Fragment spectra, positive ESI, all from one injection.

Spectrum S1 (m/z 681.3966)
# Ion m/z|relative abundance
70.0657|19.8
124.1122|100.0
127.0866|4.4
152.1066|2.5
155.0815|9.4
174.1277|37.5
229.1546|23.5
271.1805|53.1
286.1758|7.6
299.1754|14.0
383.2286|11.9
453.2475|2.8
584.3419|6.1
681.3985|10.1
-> Likely formula C36H52N6O7 ([M+H]+, ion C36H53N6O7+). (p = 0.94). RT = 164 s.
Annotated peaks: 70.0657: C4H8N+; 124.1122: C8H14N+; 127.0866: C6H11N2O+; 155.0815: C7H11N2O2+; 174.1277: C12H16N+; 229.1546: C11H21N2O3+; 271.1805: C17H23N2O+; 299.1754: C18H23N2O2+; 681.3985: C36H53N6O7+ precursor

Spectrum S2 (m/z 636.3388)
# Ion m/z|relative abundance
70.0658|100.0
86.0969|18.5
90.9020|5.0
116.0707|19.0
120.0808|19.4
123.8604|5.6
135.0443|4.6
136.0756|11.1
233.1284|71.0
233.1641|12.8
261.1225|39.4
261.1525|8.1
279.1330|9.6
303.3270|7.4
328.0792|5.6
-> Composition C34H46N5O7+; not identified further. (p = 1.00). RT = 165 s.
Annotated peaks: 70.0658: C4H8N+; 86.0969: C5H12N+; 116.0707: C5H10NO2+; 120.0808: C8H10N+; 135.0443: C8H7O2+; 136.0756: C8H10NO+; 233.1284: C13H17N2O2+; 233.1641: C12H19N5+•; 261.1225: C12H15N5O2+•

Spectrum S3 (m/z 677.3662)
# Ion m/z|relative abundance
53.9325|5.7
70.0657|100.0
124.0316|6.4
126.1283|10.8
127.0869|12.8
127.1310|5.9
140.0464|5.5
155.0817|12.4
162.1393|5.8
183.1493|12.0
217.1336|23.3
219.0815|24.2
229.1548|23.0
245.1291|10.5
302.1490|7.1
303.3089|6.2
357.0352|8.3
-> Composition C36H49N6O7+; not identified further. (p = 0.98). RT = 171 s.
Annotated peaks: 70.0657: C4H8N+; 126.1283: C8H16N+; 127.0869: C6H11N2O+; 140.0464: C5H6N3O2+; 155.0817: C7H11N2O2+; 183.1493: C10H19N2O+; 217.1336: C13H17N2O+; 219.0815: C16H11O+; 229.1548: C11H21N2O3+; 245.1291: C14H17N2O2+

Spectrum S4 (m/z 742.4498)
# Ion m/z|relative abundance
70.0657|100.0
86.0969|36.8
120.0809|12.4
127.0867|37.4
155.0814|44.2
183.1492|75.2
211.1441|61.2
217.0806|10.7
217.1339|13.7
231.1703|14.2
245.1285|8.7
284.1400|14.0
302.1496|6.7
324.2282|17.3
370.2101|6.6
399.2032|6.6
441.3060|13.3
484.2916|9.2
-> Likely formula C38H59N7O8 ([M+H]+, ion C38H60N7O8+). Class: Polypeptides. (p = 0.99). RT = 172 s.
Chance of each structure for C38H59N7O8 [M+H]+: CCC(C)C(NC(=O)C(NC(=O)C1CCCN1C(=O)C(Cc1ccccc1)NC(=O)C1CCCN1C(=O)CN)C(C)CC)C(=O)NC(C(=O)O)C(C)C 0.48; CCC(C)C(NC(=O)C1CCCN1C(=O)C(Cc1ccccc1)NC(=O)C1CCCN1C(=O)CN)C(=O)NC(CC(C)C)C(=O)NC(C(=O)O)C(C)C 0.12; other 0.40
Annotated peaks: 70.0657: C4H8N+; 86.0969: C5H12N+; 120.0809: C8H10N+; 127.0867: C6H11N2O+; 155.0814: C7H11N2O2+; 183.1492: C10H19N2O+; 211.1441: C11H19N2O2+; 217.0806: C6H11N5O4+•; 217.1339: C13H17N2O+; 231.1703: C11H23N2O3+; 245.1285: C14H17N2O2+; 284.1400: C16H18N3O2+; 324.2282: C17H30N3O3+; 370.2101: C16H28N5O5+; 484.2916: C25H42NO8+

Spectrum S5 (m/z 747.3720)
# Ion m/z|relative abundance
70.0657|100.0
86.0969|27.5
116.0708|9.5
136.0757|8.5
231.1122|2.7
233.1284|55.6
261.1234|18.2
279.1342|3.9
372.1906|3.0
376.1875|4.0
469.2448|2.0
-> Composition C39H51N6O9+; not identified further. Class: Polypeptides. (p = 0.98). RT = 174 s.
Annotated peaks: 70.0657: C4H8N+; 86.0969: C5H12N+; 116.0708: C5H10NO2+; 136.0757: C8H10NO+; 233.1284: C13H17N2O2+; 261.1234: C14H17N2O3+; 376.1875: C19H26N3O5+

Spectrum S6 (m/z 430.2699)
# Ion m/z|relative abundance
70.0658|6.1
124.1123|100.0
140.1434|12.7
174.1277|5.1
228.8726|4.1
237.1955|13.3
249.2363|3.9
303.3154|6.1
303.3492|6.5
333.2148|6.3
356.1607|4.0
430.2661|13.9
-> Composition C24H36N3O4+; not identified further. (p = 0.99). RT = 176 s.
Annotated peaks: 70.0658: C4H8N+; 124.1123: C8H14N+; 140.1434: C9H18N+; 174.1277: C12H16N+; 430.2661: C24H36N3O4+ precursor

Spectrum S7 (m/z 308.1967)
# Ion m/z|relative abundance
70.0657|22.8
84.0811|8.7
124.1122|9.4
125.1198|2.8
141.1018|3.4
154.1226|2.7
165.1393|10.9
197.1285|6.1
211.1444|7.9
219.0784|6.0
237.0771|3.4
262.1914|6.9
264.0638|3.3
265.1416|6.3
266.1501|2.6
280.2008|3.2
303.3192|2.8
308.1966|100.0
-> Likely formula C16H25N3O3 ([M+H]+, ion C16H26N3O3+). (p = 0.76). RT = 182 s.
Annotated peaks: 70.0657: C4H8N+; 84.0811: C5H10N+; 124.1122: C8H14N+; 141.1018: C7H13N2O+; 154.1226: C9H16NO+; 165.1393: C10H17N2+; 197.1285: C10H17N2O2+; 211.1444: C11H19N2O2+ loss of C5H7NO; 262.1914: C15H24N3O+ loss of CH2O2; 266.1501: C13H20N3O3+ loss of C3H6; 308.1966: C16H26N3O3+ precursor

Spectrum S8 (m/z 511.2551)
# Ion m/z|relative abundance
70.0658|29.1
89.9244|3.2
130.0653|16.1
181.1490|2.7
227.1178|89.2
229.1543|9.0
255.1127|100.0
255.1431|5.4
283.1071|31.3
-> Likely formula C27H34N4O6 ([M+H]+, ion C27H35N4O6+). (p = 0.95). RT = 185 s.
Annotated peaks: 70.0658: C4H8N+; 130.0653: C9H8N+; 227.1178: C14H15N2O+; 255.1127: C15H15N2O2+

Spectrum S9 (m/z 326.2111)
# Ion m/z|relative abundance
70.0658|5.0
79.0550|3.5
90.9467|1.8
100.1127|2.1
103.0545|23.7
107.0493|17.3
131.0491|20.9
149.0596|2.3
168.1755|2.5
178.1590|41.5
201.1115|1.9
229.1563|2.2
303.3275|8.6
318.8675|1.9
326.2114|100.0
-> Composition C21H28NO2+; not identified further. Class: Phenylpropanoic acids. (p = 0.99). RT = 190 s.
Annotated peaks: 70.0658: C4H8N+; 79.0550: C6H7+; 100.1127: C6H14N+; 103.0545: C8H7+; 107.0493: C7H7O+; 131.0491: C9H7O+; 149.0596: C9H9O2+; 168.1755: C11H22N+; 178.1590: C12H20N+; 326.2114: C21H28NO2+ precursor

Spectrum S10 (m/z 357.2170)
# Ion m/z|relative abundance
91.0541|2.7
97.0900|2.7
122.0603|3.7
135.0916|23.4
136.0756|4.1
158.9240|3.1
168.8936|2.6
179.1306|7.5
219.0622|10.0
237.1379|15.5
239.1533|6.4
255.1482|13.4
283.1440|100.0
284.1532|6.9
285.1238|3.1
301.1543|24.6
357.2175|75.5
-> Likely formula C21H28N2O3 ([M+H]+, ion C21H29N2O3+). (p = 0.95). RT = 195 s.
Annotated peaks: 135.0916: C8H11N2+; 136.0756: C8H10NO+; 283.1440: C17H19N2O2+ loss of C4H10O; 357.2175: C21H29N2O3+ precursor

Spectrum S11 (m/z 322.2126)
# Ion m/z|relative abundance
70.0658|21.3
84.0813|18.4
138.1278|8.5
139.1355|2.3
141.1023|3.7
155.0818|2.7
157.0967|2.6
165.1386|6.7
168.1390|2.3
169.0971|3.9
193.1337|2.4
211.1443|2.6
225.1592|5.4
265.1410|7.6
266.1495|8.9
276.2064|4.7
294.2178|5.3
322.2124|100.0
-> Composition C17H28N3O3+; not identified further. (p = 0.98). RT = 209 s.
Annotated peaks: 70.0658: C4H8N+; 84.0813: C5H10N+; 138.1278: C9H16N+; 141.1023: C7H13N2O+; 155.0818: C7H11N2O2+; 157.0967: C7H13N2O2+; 165.1386: C10H17N2+; 168.1390: C10H18NO+; 169.0971: C8H13N2O2+; 193.1337: C11H17N2O+; 211.1443: C11H19N2O2+; 294.2178: C16H28N3O2+ loss of CO; 322.2124: C17H28N3O3+ precursor

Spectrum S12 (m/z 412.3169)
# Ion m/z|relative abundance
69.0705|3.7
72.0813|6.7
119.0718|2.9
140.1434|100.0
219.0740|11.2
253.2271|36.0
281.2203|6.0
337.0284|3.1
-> Composition C22H42N3O4+; not identified further. Class: Carboxylic acids and derivatives. (p = 0.97). RT = 214 s.
Annotated peaks: 72.0813: C4H10N+; 140.1434: C9H18N+

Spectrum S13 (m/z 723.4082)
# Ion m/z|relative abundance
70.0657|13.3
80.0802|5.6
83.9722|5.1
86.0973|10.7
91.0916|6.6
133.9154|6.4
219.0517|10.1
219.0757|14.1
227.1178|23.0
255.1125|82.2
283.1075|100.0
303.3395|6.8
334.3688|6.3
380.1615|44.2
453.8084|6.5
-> Not annotated. RT = 219 s

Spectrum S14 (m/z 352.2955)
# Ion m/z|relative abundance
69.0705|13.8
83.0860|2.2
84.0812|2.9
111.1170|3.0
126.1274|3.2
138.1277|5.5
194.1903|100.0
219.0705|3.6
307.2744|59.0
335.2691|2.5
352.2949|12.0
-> Composition C20H38N3O2+; not identified further. Class: Carboxylic acids and derivatives. (p = 0.99). RT = 253 s.
Annotated peaks: 69.0705: C5H9+; 138.1277: C9H16N+; 194.1903: C13H24N+; 307.2744: C19H35N2O+ loss of CH3NO; 352.2949: C20H38N3O2+ precursor

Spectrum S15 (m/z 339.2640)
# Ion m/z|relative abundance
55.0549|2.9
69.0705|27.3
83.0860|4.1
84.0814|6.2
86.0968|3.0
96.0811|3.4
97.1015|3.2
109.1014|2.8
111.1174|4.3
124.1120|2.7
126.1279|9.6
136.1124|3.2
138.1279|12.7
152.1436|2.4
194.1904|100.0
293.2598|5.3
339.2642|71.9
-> Composition C19H35N2O3+; not identified further. Class: Carboxylic acids and derivatives. (p = 1.00). RT = 260 s.
Annotated peaks: 69.0705: C5H9+; 83.0860: C6H11+; 84.0814: C5H10N+; 111.1174: C8H15+; 126.1279: C8H16N+; 138.1279: C9H16N+; 194.1904: C13H24N+; 293.2598: C18H33N2O+ loss of CH2O2; 339.2642: C19H35N2O3+ precursor

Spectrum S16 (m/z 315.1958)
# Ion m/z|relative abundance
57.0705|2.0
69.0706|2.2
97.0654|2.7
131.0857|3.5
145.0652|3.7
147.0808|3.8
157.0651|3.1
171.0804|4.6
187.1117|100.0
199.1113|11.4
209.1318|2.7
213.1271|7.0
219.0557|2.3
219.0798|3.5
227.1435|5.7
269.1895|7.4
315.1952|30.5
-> Level 2: 1,4a-dimethyl-9-oxo-7-propan-2-yl-3,4,10,10a-tetrahydro-2H-phenanthrene-1-carboxylic acid | C20H26O3 | [M+H]+ | CC12CCCC(C)(C(=O)O)C1CC(=O)c1cc(C(C)C)ccc12. Compound class: Lipids and lipid-like molecules / Prenol lipids. RT = 295 s.
Annotated peaks: 131.0857: C10H11+; 145.0652: C10H9O+; 147.0808: C10H11O+; 171.0804: C12H11O+; 187.1117: C13H15O+; 199.1113: C14H15O+; 213.1271: C15H17O+; 227.1435: C16H19O+ loss of C4H8O2; 315.1952: C20H27O3+ precursor

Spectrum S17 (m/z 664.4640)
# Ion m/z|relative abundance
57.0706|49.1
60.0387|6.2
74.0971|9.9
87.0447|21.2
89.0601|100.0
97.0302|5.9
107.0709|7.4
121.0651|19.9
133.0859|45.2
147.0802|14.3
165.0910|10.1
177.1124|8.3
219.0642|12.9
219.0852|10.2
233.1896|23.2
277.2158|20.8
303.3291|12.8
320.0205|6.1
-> Likely formula C34H62O11 ([M+NH4]+, ion C34H66NO11+). (p = 0.95). RT = 303 s.
Chance of each structure for C34H62O11 [M+NH4]+: Oxtoxynol-10, CC(C)(C)CC(C)(C)c1ccc(OCCOCCOCCOCCOCCOCCOCCOCCOCCOCCO)cc1 0.48; CCCCCCCCc1ccc(OCCOCCOCCOCCOCCOCCOCCOCCOCCOCCO)cc1 0.10; other 0.42
Annotated peaks: 57.0706: C4H9+; 87.0447: C4H7O2+; 89.0601: C4H9O2+; 107.0709: C4H11O3+; 121.0651: C8H9O+; 133.0859: C6H13O3+; 147.0802: C10H11O+; 165.0910: C10H13O2+; 177.1124: C8H17O4+

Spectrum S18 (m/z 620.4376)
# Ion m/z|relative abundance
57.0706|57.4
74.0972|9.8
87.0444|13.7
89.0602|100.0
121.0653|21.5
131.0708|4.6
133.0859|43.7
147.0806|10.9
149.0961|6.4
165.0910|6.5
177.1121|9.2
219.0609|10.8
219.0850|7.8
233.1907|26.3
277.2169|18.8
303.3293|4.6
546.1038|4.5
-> Likely formula C32H58O10 ([M+NH4]+, ion C32H62NO10+). (p = 0.96). RT = 303 s.
Chance of each structure for C32H58O10 [M+NH4]+: Igepal CA, CC(C)(C)CC(C)(C)c1ccc(OCCOCCOCCOCCOCCOCCOCCOCCOCCO)cc1 0.48; CCCCCCCCc1ccc(OCCOCCOCCOCCOCCOCCOCCOCCOCCO)cc1 0.10; other 0.42
Annotated peaks: 57.0706: C4H9+; 87.0444: C4H7O2+; 89.0602: C4H9O2+; 121.0653: C8H9O+; 131.0708: C6H11O3+; 133.0859: C6H13O3+; 147.0806: C10H11O+; 149.0961: C10H13O+; 165.0910: C10H13O2+; 177.1121: C8H17O4+; 233.1907: C16H25O+; 277.2169: C18H29O2+

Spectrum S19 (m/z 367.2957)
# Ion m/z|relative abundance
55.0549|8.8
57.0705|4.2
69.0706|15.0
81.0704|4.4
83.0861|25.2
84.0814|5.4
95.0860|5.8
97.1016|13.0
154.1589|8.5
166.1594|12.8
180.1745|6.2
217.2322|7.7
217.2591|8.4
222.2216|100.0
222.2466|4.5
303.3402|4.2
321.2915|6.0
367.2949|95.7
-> Composition C21H39N2O3+; not identified further. Class: Carboxylic acids and derivatives. (p = 1.00). RT = 306 s.
Annotated peaks: 55.0549: C4H7+; 57.0705: C4H9+; 69.0706: C5H9+; 81.0704: C6H9+; 83.0861: C6H11+; 84.0814: C5H10N+; 95.0860: C7H11+; 97.1016: C7H13+; 154.1589: C10H20N+; 166.1594: C11H20N+; 180.1745: C12H22N+; 222.2216: C15H28N+; 321.2915: C20H37N2O+ loss of CH2O2; 367.2949: C21H39N2O3+ precursor

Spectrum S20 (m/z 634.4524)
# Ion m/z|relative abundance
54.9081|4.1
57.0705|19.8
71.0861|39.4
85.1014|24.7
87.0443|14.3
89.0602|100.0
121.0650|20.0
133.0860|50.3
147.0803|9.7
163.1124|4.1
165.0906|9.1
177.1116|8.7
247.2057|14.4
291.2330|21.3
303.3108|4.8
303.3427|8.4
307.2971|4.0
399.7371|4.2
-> [M+NH4]+ of C33H60O10. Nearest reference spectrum Nonoxynol-9, CCCCCCCCCc1ccc(OCCOCCOCCOCCOCCOCCOCCOCCOCCO)cc1; the fit is partial, so an isomer is as likely. Compound class: Phenol ethers. RT = 313 s.
Annotated peaks: 57.0705: C4H9+; 71.0861: C5H11+; 85.1014: C6H13+; 87.0443: C4H7O2+; 89.0602: C4H9O2+; 121.0650: C8H9O+; 133.0860: C6H13O3+; 147.0803: C10H11O+; 163.1124: C11H15O+; 165.0906: C10H13O2+; 177.1116: C8H17O4+; 247.2057: C17H27O+; 291.2330: C19H31O2+

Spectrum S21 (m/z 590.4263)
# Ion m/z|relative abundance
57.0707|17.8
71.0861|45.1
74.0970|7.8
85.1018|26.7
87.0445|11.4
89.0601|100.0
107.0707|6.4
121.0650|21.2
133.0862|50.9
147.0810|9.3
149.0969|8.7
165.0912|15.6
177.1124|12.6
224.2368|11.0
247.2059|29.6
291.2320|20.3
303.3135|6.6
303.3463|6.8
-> Composition C31H60NO9+; not identified further. Class: Phenol ethers. (p = 1.00). RT = 313 s.
Annotated peaks: 57.0707: C4H9+; 71.0861: C5H11+; 85.1018: C6H13+; 87.0445: C4H7O2+; 107.0707: C4H11O3+; 121.0650: C8H9O+; 147.0810: C10H11O+; 149.0969: C10H13O+; 165.0912: C10H13O2+; 247.2059: C17H27O+; 291.2320: C19H31O2+

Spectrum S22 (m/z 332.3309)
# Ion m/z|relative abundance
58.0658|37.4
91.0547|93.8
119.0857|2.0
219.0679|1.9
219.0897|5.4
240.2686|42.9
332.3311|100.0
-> [M]+ of C23H42N: Benzyl-dimethyl-tetradecylammonium, CCCCCCCCCCCCCC[N+](C)(C)Cc1ccccc1, or an isomer much like it. Class: Benzene and substituted derivatives. (p = 0.96). RT = 319 s.
Chance of each structure for C23H42N [M]+: Benzyl-dimethyl-tetradecylammonium, CCCCCCCCCCCCCC[N+](C)(C)Cc1ccccc1 0.96; other 0.04
Annotated peaks: 58.0658: C3H8N+; 91.0547: C7H7+; 240.2686: C16H34N+ loss of C7H8; 332.3311: C23H42N+ precursor

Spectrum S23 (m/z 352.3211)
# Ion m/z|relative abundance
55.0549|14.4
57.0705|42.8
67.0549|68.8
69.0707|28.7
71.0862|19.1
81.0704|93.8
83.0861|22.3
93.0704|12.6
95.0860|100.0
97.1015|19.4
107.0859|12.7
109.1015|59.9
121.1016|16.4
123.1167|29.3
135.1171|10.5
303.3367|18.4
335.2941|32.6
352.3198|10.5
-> Likely formula C22H38O2 ([M+NH4]+, ion C22H42NO2+). Class: Fatty Acyls. (p = 0.90). RT = 326 s.
Annotated peaks: 55.0549: C4H7+; 57.0705: C4H9+; 67.0549: C5H7+; 69.0707: C5H9+; 71.0862: C5H11+; 81.0704: C6H9+; 83.0861: C6H11+; 93.0704: C7H9+; 95.0860: C7H11+; 97.1015: C7H13+; 107.0859: C8H11+; 109.1015: C8H13+; 121.1016: C9H13+; 123.1167: C9H15+; 135.1171: C10H15+; 352.3198: C22H42NO2+ precursor

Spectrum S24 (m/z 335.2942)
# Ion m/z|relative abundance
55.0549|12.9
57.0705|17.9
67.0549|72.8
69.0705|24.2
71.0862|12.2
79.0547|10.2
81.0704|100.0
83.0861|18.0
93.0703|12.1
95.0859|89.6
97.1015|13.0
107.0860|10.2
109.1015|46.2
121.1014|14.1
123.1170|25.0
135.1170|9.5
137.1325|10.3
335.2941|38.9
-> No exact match. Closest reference: FA 18:2;O ([M+H-H2O]+ 279.2319), shifted by +56.0626 (+C4H8). That gives C22H39O2+. Suggests C4H8 more (longer chain). Possibly an in-source product of S23. RT = 326 s.
Annotated peaks: 55.0549: C4H7+; 57.0705: C4H9+; 67.0549: C5H7+; 69.0705: C5H9+; 71.0862: C5H11+; 79.0547: C6H7+; 81.0704: C6H9+; 83.0861: C6H11+; 93.0703: C7H9+; 95.0859: C7H11+; 97.1015: C7H13+; 107.0860: C8H11+; 109.1015: C8H13+; 121.1014: C9H13+; 123.1170: C9H15+; 135.1170: C10H15+; 137.1325: C10H17+; 335.2941: C22H39O2+ precursor

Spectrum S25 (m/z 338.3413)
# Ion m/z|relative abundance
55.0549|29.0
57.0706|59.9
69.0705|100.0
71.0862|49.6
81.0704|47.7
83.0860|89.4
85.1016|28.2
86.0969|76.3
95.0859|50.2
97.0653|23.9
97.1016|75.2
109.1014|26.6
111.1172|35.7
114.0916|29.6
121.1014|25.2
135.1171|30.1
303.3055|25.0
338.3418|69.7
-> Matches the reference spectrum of FA 22:1 amide: C22H43NO, ion [M+H]+. (fatty acid amide). RT = 329 s.
Annotated peaks: 55.0549: C4H7+; 57.0706: C4H9+; 69.0705: C5H9+; 71.0862: C5H11+; 81.0704: C6H9+; 83.0860: C6H11+; 85.1016: C6H13+; 95.0859: C7H11+; 97.0653: C6H9O+; 97.1016: C7H13+; 109.1014: C8H13+; 111.1172: C8H15+; 114.0916: C6H12NO+; 121.1014: C9H13+; 135.1171: C10H15+; 303.3055: C22H39+ loss of H2O + NH3; 338.3418: C22H44NO+ precursor

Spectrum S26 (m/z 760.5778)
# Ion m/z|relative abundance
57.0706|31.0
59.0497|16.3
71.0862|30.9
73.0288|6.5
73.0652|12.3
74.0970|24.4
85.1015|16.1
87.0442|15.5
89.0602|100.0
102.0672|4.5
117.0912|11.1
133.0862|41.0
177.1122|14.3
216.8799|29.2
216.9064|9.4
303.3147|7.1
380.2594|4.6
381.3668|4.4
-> Composition C38H82NO13+; not identified further. Class: Organooxygen compounds. (p = 0.99). RT = 331 s.
Annotated peaks: 57.0706: C4H9+; 59.0497: C3H7O+; 71.0862: C5H11+; 73.0288: C3H5O2+; 73.0652: C4H9O+; 85.1015: C6H13+; 87.0442: C4H7O2+; 89.0602: C4H9O2+; 117.0912: C6H13O2+; 133.0862: C6H13O3+; 177.1122: C8H17O4+; 380.2594: C25H34NO2+

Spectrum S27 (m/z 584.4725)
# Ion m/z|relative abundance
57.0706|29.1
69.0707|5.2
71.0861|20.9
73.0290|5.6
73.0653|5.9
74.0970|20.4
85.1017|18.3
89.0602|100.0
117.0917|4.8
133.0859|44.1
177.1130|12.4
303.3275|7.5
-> Composition C30H66NO9+; not identified further. Class: Organooxygen compounds. (p = 1.00). RT = 332 s.
Annotated peaks: 57.0706: C4H9+; 69.0707: C5H9+; 71.0861: C5H11+; 73.0290: C3H5O2+; 73.0653: C4H9O+; 85.1017: C6H13+; 89.0602: C4H9O2+; 117.0917: C6H13O2+; 133.0859: C6H13O3+; 177.1130: C8H17O4+

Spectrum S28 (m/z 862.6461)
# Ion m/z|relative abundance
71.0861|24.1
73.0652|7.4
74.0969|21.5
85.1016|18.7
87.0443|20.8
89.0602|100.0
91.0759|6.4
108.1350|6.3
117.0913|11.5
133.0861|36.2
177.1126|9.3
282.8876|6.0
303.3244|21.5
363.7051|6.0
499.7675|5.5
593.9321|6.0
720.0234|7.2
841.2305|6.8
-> Composition C43H92NO15+; not identified further. Class: Organooxygen compounds. (p = 0.94). RT = 336 s.
Annotated peaks: 71.0861: C5H11+; 73.0652: C4H9O+; 85.1016: C6H13+; 87.0443: C4H7O2+; 89.0602: C4H9O2+; 91.0759: C4H11O2+; 117.0913: C6H13O2+; 133.0861: C6H13O3+; 177.1126: C8H17O4+

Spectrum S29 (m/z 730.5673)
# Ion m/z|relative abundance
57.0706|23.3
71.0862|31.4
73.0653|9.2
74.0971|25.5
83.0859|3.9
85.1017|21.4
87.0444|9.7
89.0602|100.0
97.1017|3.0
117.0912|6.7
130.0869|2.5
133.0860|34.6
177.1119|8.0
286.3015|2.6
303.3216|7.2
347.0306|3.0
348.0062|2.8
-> Composition C37H80NO12+; not identified further. Class: Organooxygen compounds. (p = 0.98). RT = 338 s.
Annotated peaks: 57.0706: C4H9+; 71.0862: C5H11+; 73.0653: C4H9O+; 85.1017: C6H13+; 87.0444: C4H7O2+; 89.0602: C4H9O2+; 117.0912: C6H13O2+; 133.0860: C6H13O3+; 177.1119: C8H17O4+

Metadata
Source: Staphylococcus
MS platform: Q Exactive HF
Preparation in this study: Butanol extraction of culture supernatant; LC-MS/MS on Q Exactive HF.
Sample metadata: medium: TSB
Dataset: Staphylococcus epidermidis antimicrobial peptides and heterologous BGC knockout
Keywords: Antimicrobial Peptides, Non-targeted Metabolomics
